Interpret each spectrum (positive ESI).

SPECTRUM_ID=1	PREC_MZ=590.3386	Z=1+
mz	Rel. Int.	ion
87.0443	45	C4H7O2+
89.0598	8	C4H9O2+
99.0442	38	C5H7O2+
115.0754	3
117.0548	100	C5H9O3+
131.0705	26	C6H11O3+
133.0859	4	C6H13O3+
161.0812	9	C7H13O4+
175.0968	5	C8H15O4+
590.3448	7	C25H52NO14+ (precursor)
//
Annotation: Likely formula C25H48O14 ([M+NH4]+, ion C25H52NO14+). Likely class: Carboxylic acids and derivatives. RT 365 s.
Structure candidates for C25H48O14 [M+NH4]+, most likely first: 0.26 COC(=O)CCOCCOCCOCCOCCOCCOCCOCCOCCOCCOCCC(=O)O; 0.05 CC(=O)OCCOCCOCCOCCOCCOCCOCCOCCOCCOCCOCCC(=O)O; 0.03 COC(=O)CCOCCOCCOCCOCCOCCOCCOCCOCCOCCOCC(=O)OC; 0.66 something else

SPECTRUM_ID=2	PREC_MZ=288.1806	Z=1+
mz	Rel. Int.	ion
85.0286	7	C4H5O2+
96.0809	29	C6H10N+
97.0649	4	C6H9O+
111.0441	10	C6H7O2+
114.0915	100	C6H12NO+
115.0755	5	C6H11O2+
129.0546	4
129.0911	23	C7H13O2+
146.1177	12	C7H16NO2+
178.1227	7	C11H16NO+
180.1385	4	C11H18NO+
206.1178	25	C12H16NO2+ loss of C2H10O3
224.1285	44	C12H18NO3+ loss of C2H8O2
228.1596	19	C12H22NO3+ loss of C2H4O2
256.1545	42	C13H22NO4+ loss of CH4O
288.1814	10	C14H26NO5+ (precursor)
//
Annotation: Ion formula C14H26NO5+; adduct and structure open. Likely class: Fatty Acyls. RT 368 s.

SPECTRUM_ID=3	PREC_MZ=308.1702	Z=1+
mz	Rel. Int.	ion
81.0700	3
87.0442	84	C4H7O2+
101.0598	89	C5H9O2+
105.0546	4	C4H9O3+
105.0699	3
119.0704	100	C5H11O3+
137.0962	11	C9H13O+
155.0704	50	C8H11O3+
156.0326	5
159.1171	3
173.0811	38	C8H13O4+
187.0969	13	C9H15O4+
191.0918	13	C8H15O5+
205.1072	37	C9H17O5+
211.1323	10	C12H19O3+ loss of CH7NO4
230.1200	4
248.1276	5
259.1182	4	C12H19O6+ loss of CH7NO
262.1465	5
276.1234	7
290.1406	6
290.1783	6
//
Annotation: Likely formula C13H22O7 ([M+NH4]+, ion C13H26NO7+). Likely class: Carboxylic acids and derivatives. RT 374 s.
Structure candidates for C13H22O7 [M+NH4]+, most likely first: 0.51 COC(=O)CC(C)OC(=O)CC(C)OC(=O)CC(C)O; 0.49 something else

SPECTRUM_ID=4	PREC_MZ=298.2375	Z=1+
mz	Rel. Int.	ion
89.0599	9
112.1122	97	C7H14N+
133.0860	11
162.1277	3
164.1436	3
262.2165	6	C17H28NO+ loss of 2 H2O
263.1279	3
280.2269	6	C17H30NO2+ loss of H2O
281.1384	4
298.2377	100	C17H32NO3+ (precursor)
//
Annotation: Ion formula probably C17H32NO3+. RT 365 s.

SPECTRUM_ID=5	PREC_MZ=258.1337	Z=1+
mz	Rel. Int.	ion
107.0857	9	C8H11+
135.0805	26	C9H11O+
139.0754	6	C8H11O2+
144.0809	4
147.0806	4
163.0756	100	C10H11O2+ loss of C2H9NO3
167.0705	45	C9H11O3+ loss of C3H9NO2
191.0704	26	C11H11O3+ loss of CH9NO2
209.0812	14	C11H13O4+ loss of CH7NO
223.0969	61	C12H15O4+ loss of H2O + NH3
223.1330	4
226.0536	8
227.0918	8	C11H15O5+ loss of CH5N
241.1073	41	C12H17O5+ loss of NH3
//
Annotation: Likely formula C12H16O5 ([M+NH4]+, ion C12H20NO5+). RT 374 s.

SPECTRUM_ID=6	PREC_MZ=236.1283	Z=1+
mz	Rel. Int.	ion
87.0441	4	C4H7O2+
100.0393	3
105.0699	100	C8H9+
115.0390	27	C5H7O3+
122.0964	6	C8H12N+
204.1020	85	C12H14NO2+ loss of CH4O
236.1279	4	C13H18NO3+ (precursor)
//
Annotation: Likely formula C13H17NO3 ([M+H]+, ion C13H18NO3+). Likely class: Fatty Acyls. RT 374 s.
Structure candidates for C13H17NO3 [M+H]+, most likely first: 0.14 methyl 4-oxo-4-(2-phenylethylamino)butanoate, COC(=O)CCC(=O)NCCc1ccccc1 (in silico); 0.05 5-oxo-5-(2-phenylethylamino)pentanoic acid, O=C(O)CCCC(=O)NCCc1ccccc1; 0.81 something else

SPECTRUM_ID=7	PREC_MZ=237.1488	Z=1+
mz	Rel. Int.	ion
81.0701	3	C6H9+
93.0700	4	C7H9+
99.0442	4	C5H7O2+
105.0700	3	C8H9+
107.0857	3	C8H11+
109.0650	5	C7H9O+
119.0857	3	C9H11+
121.0649	6	C8H9O+
131.0857	5	C10H11+
133.1013	3	C10H13+
135.0806	6	C9H11O+
137.0599	5	C8H9O2+
139.0755	3	C8H11O2+ loss of C6H10O
151.0756	3	C9H11O2+ loss of C5H10O
159.1171	26	C12H15+ loss of C2H6O3
163.0755	9	C10H11O2+ loss of C4H10O
173.1328	3	C13H17+ loss of CH2O2 + H2O
177.0914	3	C11H13O2+ loss of C3H8O
177.1276	9	C12H17O+ loss of C2H4O2
181.0861	15	C10H13O3+ loss of C4H8
219.1382	9	C14H19O2+ loss of H2O
237.1488	100	C14H21O3+ (precursor)
//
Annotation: Likely formula C14H20O3 ([M+H]+, ion C14H21O3+). RT 367 s.

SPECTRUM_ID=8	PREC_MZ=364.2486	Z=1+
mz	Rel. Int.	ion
95.0856	3	C7H11+
100.0754	4	C5H10NO+
105.0699	5	C8H9+
107.0494	6	C7H7O+
109.0649	3	C7H9O+
117.0547	19	C5H9O3+
118.0580	4
123.0804	3	C8H11O+
135.0441	11	C8H7O2+
140.1432	8	C9H18N+
171.1169	8	C13H15+
179.1068	6	C11H15O2+
190.1225	9	C12H16NO+
301.1438	5
318.1746	3
329.1381	8
329.1753	4
332.1298	6
346.1691	8
347.1497	12
347.1867	4
364.2491	100	C21H34NO4+ (precursor)
//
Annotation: Ion formula C21H34NO4+; adduct and structure open. RT 365 s.

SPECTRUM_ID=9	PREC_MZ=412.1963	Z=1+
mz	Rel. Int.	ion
99.0442	29	C5H7O2+
159.0655	40	C7H11O4+
215.1079	17
229.1227	20	C15H17O2+
271.1331	26	C17H19O3+
285.1483	25	C18H21O3+
289.1433	19	C17H21O4+
299.1278	24	C18H19O4+
303.1590	28	C18H23O4+
313.1431	33	C19H21O4+ loss of CH9NO4
317.1385	35	C18H21O5+ loss of C2H9NO3
331.1540	67	C19H23O5+ loss of CH7NO3
335.1494	22	C18H23O6+ loss of C2H7NO2
341.1386	18	C20H21O5+ loss of H9NO3
345.1335	21	C19H21O6+ loss of CH9NO2
349.1648	46	C19H25O6+ loss of CH5NO2
359.1488	52	C20H23O6+ loss of 2 H2O + NH3
359.1867	21
363.1444	32	C19H23O7+ loss of CH7NO
377.1594	100	C20H25O7+ loss of H2O + NH3
377.1978	20
395.1717	61
//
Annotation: Likely formula C20H26O8 ([M+NH4]+, ion C20H30NO8+). RT 365 s.

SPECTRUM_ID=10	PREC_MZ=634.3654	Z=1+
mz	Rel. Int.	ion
87.0443	54	C4H7O2+
89.0598	8	C4H9O2+
99.0442	35	C5H7O2+
117.0548	100	C5H9O3+
131.0704	28	C6H11O3+
133.0861	6	C6H13O3+
161.0813	10	C7H13O4+
175.0967	6	C8H15O4+
634.3615	6	C27H56NO15+ (precursor)
//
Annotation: Likely formula C27H52O15 ([M+NH4]+, ion C27H56NO15+). Likely class: Carboxylic acids and derivatives. RT 372 s.
Structure candidates for C27H52O15 [M+NH4]+, most likely first: 0.23 COC(=O)CCOCCOCCOCCOCCOCCOCCOCCOCCOCCOCCOCCC(=O)O; 0.20 COC(=O)CCOCCOCCOCCOCCOCCOCCOCCOCCOCCOCCOCC(=O)OC; 0.06 CC(=O)OCCOCCOCCOCCOCCOCCOCCOCCOCCOCCOCCOCCC(=O)O; 0.51 something else

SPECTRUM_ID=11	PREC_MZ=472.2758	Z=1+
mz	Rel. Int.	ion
89.0599	3
101.0599	51	C5H9O2+
117.0548	100	C5H9O3+
161.0811	11	C7H13O4+
472.2730	3	C20H42NO11+ (precursor)
//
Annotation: Likely formula C20H38O11 ([M+NH4]+, ion C20H42NO11+). RT 367 s.
Structure candidates for C20H38O11 [M+NH4]+, most likely first: 0.12 CCOC(=O)CCOCCOCCOCCOCCOCCOCCOCC(=O)OC; 0.05 COC(=O)COCCOCCOCCOCCOCCOCCOCCOCC(C)=O (in silico); 0.03 COC(=O)CCCOCCOCCOCCOCCOCCOCCOCC(=O)OC (in silico); 0.80 something else

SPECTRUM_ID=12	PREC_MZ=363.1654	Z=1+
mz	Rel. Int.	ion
81.0701	9	C6H9+
87.0442	100	C4H7O2+
105.0547	23	C4H9O3+
155.0704	66	C8H11O3+
157.1017	6	C12H13+
171.1174	6	C13H15+
173.0815	32	C8H13O4+
173.0963	5	C12H13O+
191.0916	19	C8H15O5+
197.1327	5	C15H17+
211.1128	5	C15H15O+
257.1150	6
257.1538	6
267.1374	5
271.1675	6
285.1491	9
299.1648	11
317.1389	6
317.1764	7
327.1602	10
345.1345	5
345.1723	14
//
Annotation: Likely formula C16H26O9 ([M+H]+, ion C16H27O9+). Likely class: Carboxylic acids and derivatives. RT 373 s.
Structure candidates for C16H26O9 [M+H]+, most likely first: 0.50 CC(O)CC(=O)OC(C)CC(=O)OC(C)CC(=O)OC(C)CC(=O)O; 0.50 something else

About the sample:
Source given for the study: environmental samples
Instrument: Q Exactive
This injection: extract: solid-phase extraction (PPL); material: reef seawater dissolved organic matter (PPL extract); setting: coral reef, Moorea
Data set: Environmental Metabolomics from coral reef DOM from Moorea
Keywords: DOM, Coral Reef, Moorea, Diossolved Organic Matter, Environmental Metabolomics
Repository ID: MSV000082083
